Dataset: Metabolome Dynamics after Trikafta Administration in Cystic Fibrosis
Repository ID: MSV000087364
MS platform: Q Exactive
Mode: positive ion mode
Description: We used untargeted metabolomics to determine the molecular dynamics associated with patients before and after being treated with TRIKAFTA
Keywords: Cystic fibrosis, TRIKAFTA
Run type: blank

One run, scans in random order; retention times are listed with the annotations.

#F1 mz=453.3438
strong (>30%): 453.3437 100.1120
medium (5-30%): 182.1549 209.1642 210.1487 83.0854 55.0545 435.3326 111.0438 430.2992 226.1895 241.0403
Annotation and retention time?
The ion is C24H45N4O4+. Class: Lactams. Estimated probability 0.99. Retention 4.3 min.
Fragment ions: 55.0545 C4H7+; 83.0854 C6H11+; 100.1120 C6H14N+; 111.0438 C6H7O2+; 182.1549 C11H20NO+; 209.1642 C12H21N2O+; 210.1487 C12H20NO2+; 435.3326 C24H43N4O3+ (H2O lost); 453.3437 C24H45N4O4+ (precursor)

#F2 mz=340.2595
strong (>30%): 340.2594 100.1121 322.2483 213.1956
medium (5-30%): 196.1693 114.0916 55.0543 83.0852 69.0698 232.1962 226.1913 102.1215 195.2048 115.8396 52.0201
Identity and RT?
C18H34N3O3+; most likely C18H33N3O3 as [M+H]+. No structure assigned. Estimated probability 0.89. Retention 4.0 min.
Fragment ions: 55.0543 C4H7+; 69.0698 C5H9+; 83.0852 C6H11+; 100.1121 C6H14N+; 114.0916 C6H12NO+; 196.1693 C12H22NO+; 213.1956 C12H25N2O+; 226.1913 C12H24N3O+; 322.2483 C18H32N3O2+ (H2O lost); 340.2594 C18H34N3O3+ (precursor)
Possible structures for C18H33N3O3 [M+H]+ (probability): O=C1CCCCCNC(=O)CCCCC(=O)NCCCCCCN1 (in silico), p=0.19; O=C1CCCCCNC(=O)CCCCCNC(=O)CCCCCN1, p=0.07; none of these, p=0.74

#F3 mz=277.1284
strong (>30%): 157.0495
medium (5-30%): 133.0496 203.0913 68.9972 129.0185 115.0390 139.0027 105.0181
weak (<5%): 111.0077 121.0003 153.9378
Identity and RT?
Level 2: Triethyl citrate | C12H20O7 | [M+H]+ | C(=O)(CC(O)(CC(=O)OCC)C(=O)OCC)OCC. Belongs to Organic acids and derivatives / Carboxylic acids and derivatives. Retention 5.5 min.
Fragment ions: 68.9972 C3HO2+; 105.0181 C3H5O4+; 111.0077 C5H3O3+; 115.0390 C5H7O3+; 129.0185 C5H5O4+; 133.0496 C5H9O4+; 157.0495 C7H9O4+; 203.0913 C9H15O5+ (C3H6O2 lost)

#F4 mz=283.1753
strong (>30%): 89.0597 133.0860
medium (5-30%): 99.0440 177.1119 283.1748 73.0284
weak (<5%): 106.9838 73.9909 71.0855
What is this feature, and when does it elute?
The ion is C12H27O7+. Class: Organooxygen compounds. Estimated probability 1.00. Retention 3.6 min.
Fragment ions: 73.0284 C3H5O2+; 89.0597 C4H9O2+; 99.0440 C5H7O2+; 133.0860 C6H13O3+; 177.1119 C8H17O4+; 283.1748 C12H27O7+ (precursor)

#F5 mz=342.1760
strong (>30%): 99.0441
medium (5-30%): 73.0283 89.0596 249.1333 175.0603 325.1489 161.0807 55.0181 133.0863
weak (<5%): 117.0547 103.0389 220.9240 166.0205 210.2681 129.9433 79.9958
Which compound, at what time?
C13H28NO9+; most likely C13H24O9 as [M+NH4]+. No structure assigned. Estimated probability 0.86. Retention 3.8 min.
Fragment ions: 55.0181 C3H3O+; 73.0283 C3H5O2+; 89.0596 C4H9O2+; 99.0441 C5H7O2+; 103.0389 C4H7O3+; 117.0547 C5H9O3+; 133.0863 C6H13O3+; 161.0807 C7H13O4+; 175.0603 C7H11O5+; 249.1333 C11H21O6+ (C2H7NO3 lost); 325.1489 C13H25O9+ (NH3 lost)

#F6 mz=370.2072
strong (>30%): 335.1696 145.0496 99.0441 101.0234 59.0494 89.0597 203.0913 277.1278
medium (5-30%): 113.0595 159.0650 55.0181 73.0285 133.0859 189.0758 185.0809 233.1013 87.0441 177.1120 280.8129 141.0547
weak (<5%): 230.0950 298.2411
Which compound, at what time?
C15H32NO9+; most likely C15H28O9 as [M+NH4]+. No structure assigned. Estimated probability 0.98. Retention 4.0 min.
Fragment ions: 55.0181 C3H3O+; 59.0494 C3H7O+; 73.0285 C3H5O2+; 87.0441 C4H7O2+; 89.0597 C4H9O2+; 99.0441 C5H7O2+; 101.0234 C4H5O3+; 113.0595 C6H9O2+; 133.0859 C6H13O3+; 141.0547 C7H9O3+; 145.0496 C6H9O4+; 159.0650 C7H11O4+; 177.1120 C8H17O4+; 185.0809 C9H13O4+; 189.0758 C8H13O5+; 203.0913 C9H15O5+; 277.1278 C12H21O7+ (C3H11NO2 lost); 335.1696 C15H27O8+ (H2O + NH3 lost)

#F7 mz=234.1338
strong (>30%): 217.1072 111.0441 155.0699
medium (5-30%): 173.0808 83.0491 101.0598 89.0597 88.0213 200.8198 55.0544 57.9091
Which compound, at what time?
The ion is C10H20NO5+. Estimated probability 1.00. Retention 4.4 min.
Fragment ions: 55.0544 C4H7+; 83.0491 C5H7O+; 89.0597 C4H9O2+; 101.0598 C5H9O2+; 111.0441 C6H7O2+; 155.0699 C8H11O3+ (C2H9NO2 lost); 173.0808 C8H13O4+ (C2H7NO lost); 217.1072 C10H17O5+ (NH3 lost)

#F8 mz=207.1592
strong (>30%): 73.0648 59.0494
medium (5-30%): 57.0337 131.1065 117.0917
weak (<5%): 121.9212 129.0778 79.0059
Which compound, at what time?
C10H23O4+; most likely C10H22O4 as [M+H]+. No structure assigned. Class: Organooxygen compounds. Estimated probability 0.99. Retention 4.5 min.
Fragment ions: 57.0337 C3H5O+; 59.0494 C3H7O+; 73.0648 C4H9O+; 117.0917 C6H13O2+ (C4H10O2 lost); 131.1065 C7H15O2+ (C3H8O2 lost)
Possible structures for C10H22O4 [M+H]+ (probability): COCC(C)OCC(C)OCC(C)O, p=0.09; 2-[2-(2-methoxypropoxy)propoxy]propan-1-ol, COC(C)COC(C)COC(C)CO, p=0.05; 3-[3-(3-methoxypropoxy)propoxy]propan-1-ol, COCCCOCCCOCCCO, p=0.04; none of these, p=0.82

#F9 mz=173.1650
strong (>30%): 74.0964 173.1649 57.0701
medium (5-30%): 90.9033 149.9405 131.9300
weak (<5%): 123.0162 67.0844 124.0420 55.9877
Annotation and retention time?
C9H21N2O+; most likely C9H20N2O as [M+H]+. No structure assigned. Class: Organic carbonic acids and derivatives. Estimated probability 0.95. Retention 5.3 min.
Fragment ions: 57.0701 C4H9+; 74.0964 C4H12N+ (C5H9NO lost); 173.1649 C9H21N2O+ (precursor)
Possible structures for C9H20N2O [M+H]+ (probability): N,N'-Dibutylurea, CCCCNC(=O)NCCCC, p=0.27; none of these, p=0.73

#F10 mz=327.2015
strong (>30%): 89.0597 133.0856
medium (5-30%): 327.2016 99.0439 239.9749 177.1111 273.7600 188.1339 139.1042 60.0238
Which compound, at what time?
Best structure, with high confidence: heptaethylene glycol, OCCOCCOCCOCCOCCOCCOCCO (C14H30O8, [M+H]+). Class: Organooxygen compounds. Estimated probability 0.94. Retention 3.7 min.
Fragment ions: 89.0597 C4H9O2+; 99.0439 C5H7O2+; 133.0856 C6H13O3+; 327.2016 C14H31O8+ (precursor)
Possible structures for C14H30O8 [M+H]+ (probability): heptaethylene glycol, OCCOCCOCCOCCOCCOCCOCCO, p=0.94; none of these, p=0.06

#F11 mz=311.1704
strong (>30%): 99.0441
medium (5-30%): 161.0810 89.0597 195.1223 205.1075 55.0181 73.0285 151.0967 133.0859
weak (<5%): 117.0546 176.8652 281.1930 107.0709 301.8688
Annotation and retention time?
C13H27O8+; most likely C13H26O8 as [M+H]+. No structure assigned. Estimated probability 0.86. Retention 3.7 min.
Fragment ions: 55.0181 C3H3O+; 73.0285 C3H5O2+; 89.0597 C4H9O2+; 99.0441 C5H7O2+; 117.0546 C5H9O3+; 133.0859 C6H13O3+; 151.0967 C6H15O4+; 161.0810 C7H13O4+; 195.1223 C8H19O5+; 205.1075 C9H17O5+
Possible structures for C13H26O8 [M+H]+ (probability): O=C(O)CCOCCOCCOCCOCCOCCO, p=0.18; O=C(CCOCCOCCOCCOCCO)OCCO (in silico), p=0.08; O=C(CCOCCOCCOCCO)OCCOCCO (in silico), p=0.03; none of these, p=0.71

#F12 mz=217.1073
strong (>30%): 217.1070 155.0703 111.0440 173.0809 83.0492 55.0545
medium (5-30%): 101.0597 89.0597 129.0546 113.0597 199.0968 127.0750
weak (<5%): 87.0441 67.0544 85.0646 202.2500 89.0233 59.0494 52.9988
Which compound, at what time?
The ion is C10H17O5+. Estimated probability 0.90. Retention 4.4 min.
Fragment ions: 55.0545 C4H7+; 67.0544 C5H7+; 83.0492 C5H7O+; 85.0646 C5H9O+; 87.0441 C4H7O2+; 89.0597 C4H9O2+; 101.0597 C5H9O2+; 111.0440 C6H7O2+; 113.0597 C6H9O2+; 127.0750 C7H11O2+ (C3H6O3 lost); 129.0546 C6H9O3+ (C4H8O2 lost); 155.0703 C8H11O3+ (C2H6O2 lost); 173.0809 C8H13O4+ (C2H4O lost); 199.0968 C10H15O4+ (H2O lost); 217.1070 C10H17O5+ (precursor)

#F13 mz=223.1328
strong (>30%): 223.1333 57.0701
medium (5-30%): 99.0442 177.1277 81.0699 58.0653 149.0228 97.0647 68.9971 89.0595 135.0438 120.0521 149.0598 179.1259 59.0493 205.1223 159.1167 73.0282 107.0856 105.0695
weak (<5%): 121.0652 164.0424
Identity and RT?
The ion is C13H19O3+. Estimated probability 1.00. Retention 6.0 min.
Fragment ions: 57.0701 C4H9+; 59.0493 C3H7O+; 68.9971 C3HO2+; 73.0282 C3H5O2+; 81.0699 C6H9+; 97.0647 C6H9O+; 99.0442 C5H7O2+; 105.0695 C8H9+; 107.0856 C8H11+; 121.0652 C8H9O+; 135.0438 C8H7O2+ (C5H12O lost); 149.0598 C9H9O2+ (C4H10O lost); 159.1167 C12H15+ (CH2O2 + H2O lost); 177.1277 C12H17O+ (CH2O2 lost); 205.1223 C13H17O2+ (H2O lost); 223.1333 C13H19O3+ (precursor)

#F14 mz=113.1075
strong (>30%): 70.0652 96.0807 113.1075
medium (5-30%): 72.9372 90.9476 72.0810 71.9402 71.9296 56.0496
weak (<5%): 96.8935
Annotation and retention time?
C6H13N2+; most likely C6H12N2 as [M+H]+. No structure assigned. Estimated probability 0.94. Retention 4.1 min.
Fragment ions: 56.0496 C3H6N+ (C3H7N lost); 70.0652 C4H8N+ (C2H5N lost); 72.0810 C4H10N+ (C2H3N lost); 96.0807 C6H10N+ (NH3 lost); 113.1075 C6H13N2+ (precursor)

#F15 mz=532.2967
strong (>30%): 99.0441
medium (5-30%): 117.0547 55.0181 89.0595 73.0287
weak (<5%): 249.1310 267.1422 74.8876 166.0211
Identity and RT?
C22H46NO13+; most likely C22H42O13 as [M+NH4]+. No structure assigned. Class: Carboxylic acids and derivatives. Estimated probability 0.92. Retention 4.3 min.
Fragment ions: 55.0181 C3H3O+; 73.0287 C3H5O2+; 89.0595 C4H9O2+; 99.0441 C5H7O2+; 117.0547 C5H9O3+
Possible structures for C22H42O13 [M+NH4]+ (probability): O=C(O)CCOCCOCCOCCOCCOCCOCCOCCOCCOCCC(=O)O, p=0.38; O=C(CCOCCC(=O)OCCOCCOCCOCCO)OCCOCCOCCOCCO (in silico), p=0.05; none of these, p=0.57

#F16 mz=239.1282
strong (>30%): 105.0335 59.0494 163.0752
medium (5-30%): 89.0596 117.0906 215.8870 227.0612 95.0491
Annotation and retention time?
C13H19O4+; most likely C13H18O4 as [M+H]+. No structure assigned. Estimated probability 0.97. Retention 5.7 min.
Fragment ions: 59.0494 C3H7O+; 89.0596 C4H9O2+; 95.0491 C6H7O+; 105.0335 C7H5O+; 117.0906 C6H13O2+; 163.0752 C10H11O2+ (C3H8O2 lost)
Possible structures for C13H18O4 [M+H]+ (probability): 2-[2-(2-methoxyethoxy)ethoxy]-1-phenylethanone, COCCOCCOCC(=O)c1ccccc1, p=0.14; 1-(2-hydroxypropoxy)propan-2-yl benzoate, CC(O)COCC(C)OC(=O)c1ccccc1, p=0.09; none of these, p=0.77

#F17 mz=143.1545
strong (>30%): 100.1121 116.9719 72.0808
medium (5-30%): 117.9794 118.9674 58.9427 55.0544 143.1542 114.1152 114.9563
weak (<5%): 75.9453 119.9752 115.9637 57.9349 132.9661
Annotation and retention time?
The ion is C8H19N2+. Estimated probability 0.99. Retention 4.7 min.
Fragment ions: 55.0544 C4H7+ (C4H12N2 lost); 72.0808 C4H10N+ (C4H9N lost); 100.1121 C6H14N+ (C2H5N lost); 143.1542 C8H19N2+ (precursor)

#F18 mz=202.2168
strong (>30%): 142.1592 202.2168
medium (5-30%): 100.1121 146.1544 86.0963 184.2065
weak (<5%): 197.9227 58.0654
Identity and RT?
C12H28NO+; most likely C12H27NO as [M+H]+. No structure assigned. Estimated probability 0.96. Retention 4.8 min.
Fragment ions: 86.0963 C5H12N+; 100.1121 C6H14N+; 142.1592 C9H20N+ (C3H8O lost); 146.1544 C8H20NO+ (C4H8 lost); 184.2065 C12H26N+ (H2O lost); 202.2168 C12H28NO+ (precursor)
Possible structures for C12H27NO [M+H]+ (probability): 4-(dibutylamino)butan-2-ol, CCCCN(CCCC)CCC(C)O (in silico), p=0.16; none of these, p=0.84
